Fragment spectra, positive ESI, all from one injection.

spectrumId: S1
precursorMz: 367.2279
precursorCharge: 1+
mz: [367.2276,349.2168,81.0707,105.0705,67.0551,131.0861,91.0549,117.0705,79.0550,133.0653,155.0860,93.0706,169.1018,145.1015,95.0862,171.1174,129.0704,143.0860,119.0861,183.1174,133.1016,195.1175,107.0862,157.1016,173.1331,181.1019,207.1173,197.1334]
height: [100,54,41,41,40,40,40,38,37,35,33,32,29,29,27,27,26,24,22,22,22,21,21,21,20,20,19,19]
ann: ["C24H31O3+ (precursor)","C24H29O2+","C6H9+","C8H9+","C5H7+","C10H11+","C7H7+","C9H9+","C6H7+","C9H9O+","C12H11+","C7H9+","C13H13+","C11H13+","C7H11+","C13H15+","C10H9+","C11H11+","C9H11+","C14H15+","C10H13+","C15H15+","C8H11+","C12H13+","C13H17+","C14H13+","C16H15+","C15H17+"]
Result: Ion formula C24H31O3+; adduct and structure open. (p = 1.00). Retention time: 12.2 min.

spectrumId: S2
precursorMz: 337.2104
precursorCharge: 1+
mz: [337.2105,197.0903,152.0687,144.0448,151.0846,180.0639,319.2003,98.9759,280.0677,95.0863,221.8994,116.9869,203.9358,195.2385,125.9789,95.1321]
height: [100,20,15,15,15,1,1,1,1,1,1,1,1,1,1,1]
ann: ["C16H30N2NaO4+ (precursor)","C7H14N2NaO3+","C6H11NNaO2+","C9H6NO+","C6H12N2NaO+","C7H11NNaO3+","C16H28N2NaO3+",null,null,null,null,null,null,null,null,null]
Result: Likely formula C16H30N2O4 ([M+Na]+, ion C16H30N2NaO4+). Likely class: Carboxylic acids and derivatives. (p = 0.93). Retention time: 12.2 min.
Ranked candidates for C16H30N2O4 [M+Na]+: CCCCCCCCC(=O)NC(CCCNC(C)=O)C(=O)O (in silico), p=0.12; none of these, p=0.88

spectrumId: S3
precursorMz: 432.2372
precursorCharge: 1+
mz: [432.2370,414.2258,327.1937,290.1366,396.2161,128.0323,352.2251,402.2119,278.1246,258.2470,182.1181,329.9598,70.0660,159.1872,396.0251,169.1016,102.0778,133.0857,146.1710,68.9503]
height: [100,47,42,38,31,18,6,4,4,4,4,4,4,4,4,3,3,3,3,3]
ann: ["C22H35NNaO6+ (precursor)","C22H33NNaO5+","C19H28NaO3+","C14H21NNaO4+",null,"C3H7NNaO3+","C21H31NNaO2+",null,null,null,"C10H16NO2+",null,"C4H8N+",null,null,"C13H13+",null,null,null,null]
Result: Likely formula C22H35NO6 ([M+Na]+, ion C22H35NNaO6+). (p = 0.94). Retention time: 12.2 min.

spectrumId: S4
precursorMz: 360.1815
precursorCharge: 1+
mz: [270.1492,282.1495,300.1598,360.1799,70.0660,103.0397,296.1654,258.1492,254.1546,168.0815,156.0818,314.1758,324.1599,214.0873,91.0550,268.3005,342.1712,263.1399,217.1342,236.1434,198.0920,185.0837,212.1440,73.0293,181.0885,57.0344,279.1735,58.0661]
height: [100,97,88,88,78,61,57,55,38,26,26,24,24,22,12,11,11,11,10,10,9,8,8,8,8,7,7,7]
ann: ["C17H20NO2+","C18H20NO2+","C18H22NO3+","C20H26NO5+ (precursor)","C4H8N+","C4H7O3+","C19H22NO2+","C16H20NO2+","C17H20NO+","C12H10N+","C11H10N+","C19H24NO3+","C20H22NO3+","C13H12NO2+","C7H7+",null,"C20H24NO4+",null,null,"C17H18N+","C13H12NO+",null,"C15H18N+","C3H5O2+",null,"C3H5O+",null,"C3H8N+"]
Result: Likely formula C20H25NO5 ([M+H]+, ion C20H26NO5+). (p = 0.95). Retention time: 12.2 min.

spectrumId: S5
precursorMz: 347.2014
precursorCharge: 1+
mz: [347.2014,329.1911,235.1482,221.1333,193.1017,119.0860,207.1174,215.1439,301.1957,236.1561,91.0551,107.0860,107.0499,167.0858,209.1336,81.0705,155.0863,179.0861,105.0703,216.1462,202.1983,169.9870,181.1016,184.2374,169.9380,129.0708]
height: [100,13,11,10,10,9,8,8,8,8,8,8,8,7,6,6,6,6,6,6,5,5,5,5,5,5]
ann: ["C24H27O2+ (precursor)","C24H25O+","C18H19+","C17H17+","C15H13+","C9H11+","C16H15+","C15H19O+","C23H25+","C18H20+•","C7H7+","C8H11+","C7H7O+","C13H11+","C16H17+","C6H9+","C12H11+","C14H11+","C8H9+",null,null,null,"C14H13+",null,null,"C10H9+"]
Result: Ion formula C24H27O2+; adduct and structure open. (p = 0.97). Retention time: 12.3 min.

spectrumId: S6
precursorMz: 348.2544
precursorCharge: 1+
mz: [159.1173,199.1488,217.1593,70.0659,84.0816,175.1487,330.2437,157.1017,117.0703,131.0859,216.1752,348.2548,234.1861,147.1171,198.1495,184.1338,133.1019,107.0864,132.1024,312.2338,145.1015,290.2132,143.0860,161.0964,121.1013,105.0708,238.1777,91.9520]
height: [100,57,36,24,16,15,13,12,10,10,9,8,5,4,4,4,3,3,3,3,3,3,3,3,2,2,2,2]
ann: ["C12H15+","C15H19+","C15H21O+","C4H8N+","C5H10N+","C13H19+","C21H32NO2+","C12H13+","C9H9+","C10H11+","C15H22N+","C21H34NO3+ (precursor)","C15H24NO+","C11H15+","C11H20NO2+",null,null,null,null,null,null,null,null,null,null,null,null,null]
Result: Ion formula C21H34NO3+; adduct and structure open. (p = 1.00). Retention time: 12.3 min.

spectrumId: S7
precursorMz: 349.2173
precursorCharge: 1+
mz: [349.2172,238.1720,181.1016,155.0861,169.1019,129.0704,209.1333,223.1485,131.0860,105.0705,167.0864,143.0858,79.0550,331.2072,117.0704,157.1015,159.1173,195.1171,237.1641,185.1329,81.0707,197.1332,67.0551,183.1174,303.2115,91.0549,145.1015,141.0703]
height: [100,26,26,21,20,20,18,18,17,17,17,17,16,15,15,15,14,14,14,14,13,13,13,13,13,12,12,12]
ann: ["C24H29O2+ (precursor)","C18H22+•","C14H13+","C12H11+","C13H13+","C10H9+","C16H17+","C17H19+","C10H11+","C8H9+","C13H11+","C11H11+","C6H7+","C24H27O+","C9H9+","C12H13+","C12H15+","C15H15+","C18H21+","C14H17+","C6H9+","C15H17+","C5H7+","C14H15+","C23H27+","C7H7+","C11H13+","C11H9+"]
Result: Precursor ion composition C24H29O2+; no structure assigned. Retention time: 12.3 min.

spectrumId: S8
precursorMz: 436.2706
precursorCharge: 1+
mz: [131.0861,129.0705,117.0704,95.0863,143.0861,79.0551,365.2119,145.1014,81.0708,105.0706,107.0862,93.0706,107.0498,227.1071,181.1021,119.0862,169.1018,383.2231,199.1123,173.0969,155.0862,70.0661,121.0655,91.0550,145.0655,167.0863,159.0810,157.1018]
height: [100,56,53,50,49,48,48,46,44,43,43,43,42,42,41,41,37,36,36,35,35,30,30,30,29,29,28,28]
ann: ["C10H11+","C10H9+","C9H9+","C7H11+","C11H11+","C6H7+","C24H29O3+","C11H13+","C6H9+","C8H9+","C8H11+","C7H9+","C7H7O+","C15H15O2+","C14H13+","C9H11+","C13H13+","C24H31O4+","C14H15O+","C12H13O+","C12H11+",null,"C8H9O+","C7H7+","C10H9O+","C13H11+","C11H11O+","C12H13+"]
Result: Ion formula C24H38NO6+; adduct and structure open. (p = 1.00). Retention time: 12.3 min.

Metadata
Species: Bacillus amyloliquefaciens
Mass spectrometer: Q Exactive
Preparation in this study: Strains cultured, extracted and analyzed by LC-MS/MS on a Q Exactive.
Strain: GZYCT-4
Data set: Tiny Earth JGI strains Batch 1
Tags: Tiny Earth, JGI, Antibiotic Discovery
